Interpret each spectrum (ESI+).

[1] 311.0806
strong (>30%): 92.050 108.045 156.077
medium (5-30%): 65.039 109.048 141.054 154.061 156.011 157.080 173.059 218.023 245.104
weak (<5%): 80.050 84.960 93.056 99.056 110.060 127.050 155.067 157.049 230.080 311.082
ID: [M+H]+ of C12H14N4O4S: Sulfadimethoxine, COc1cc(NS(=O)(=O)c2ccc(N)cc2)nc(OC)n1, or an isomer much like it. Class: Benzene and substituted derivatives. (p = 0.97). Eluted at 21 s.
Candidates for C12H14N4O4S [M+H]+, with the chance of each: Sulfadimethoxine, COc1cc(NS(=O)(=O)c2ccc(N)cc2)nc(OC)n1, p=0.39; sulphamoprine, COc1cc(OC)nc(NS(=O)(=O)c2ccc(N)cc2)n1, p=0.09; Sulfadoxine, COc1ncnc(NS(=O)(=O)c2ccc(N)cc2)c1OC, p=0.05; other, p=0.47
Peaks: m/z 65.039 C5H5+; m/z 92.050 C6H6N+; m/z 108.045 C6H6NO+; m/z 127.050 C5H7N2O2+; m/z 141.054 C7H9O3+; m/z 154.061 C6H8N3O2+; m/z 156.011 C6H6NO2S+; m/z 156.077 C6H10N3O2+; m/z 218.023 C6H8N3O4S+ (loss of C6H7N); m/z 245.104 C12H13N4O2+ (loss of H2O2S); m/z 311.082 C12H15N4O4S+ precursor

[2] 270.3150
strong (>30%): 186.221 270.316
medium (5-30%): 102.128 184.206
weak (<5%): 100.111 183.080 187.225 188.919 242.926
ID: Ion formula C18H40N+; adduct and structure open. Class: Organonitrogen compounds. (p = 1.00). Eluted at 369 s.
Peaks: m/z 100.111 C6H14N+; m/z 102.128 C6H16N+; m/z 184.206 C12H26N+ (loss of C6H14); m/z 186.221 C12H28N+ (loss of C6H12); m/z 270.316 C18H40N+ precursor

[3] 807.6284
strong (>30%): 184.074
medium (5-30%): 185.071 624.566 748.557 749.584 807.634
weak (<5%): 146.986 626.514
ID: Ion formula C45H89N2NaO6P+; adduct and structure open. (p = 0.97). Eluted at 489 s.
Peaks: m/z 146.986 C4H4O4P+; m/z 748.557 C42H80NNaO6P+ (loss of C3H9N); m/z 807.634 C45H89N2NaO6P+ precursor

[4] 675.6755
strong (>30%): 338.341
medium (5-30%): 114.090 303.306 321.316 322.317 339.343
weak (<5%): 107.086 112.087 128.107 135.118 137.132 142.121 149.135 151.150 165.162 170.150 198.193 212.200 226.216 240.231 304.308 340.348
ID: Ion formula C44H87N2O2+; adduct and structure open. Class: Fatty Acyls. (p = 1.00). Eluted at 551 s.
Peaks: m/z 114.090 C6H12NO+; m/z 128.107 C7H14NO+; m/z 142.121 C8H16NO+; m/z 240.231 C15H30NO+; m/z 303.306 C22H39+; m/z 321.316 C22H41O+; m/z 338.341 C22H44NO+

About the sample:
Acquired on: maXis
Run details: run type: blank
Title: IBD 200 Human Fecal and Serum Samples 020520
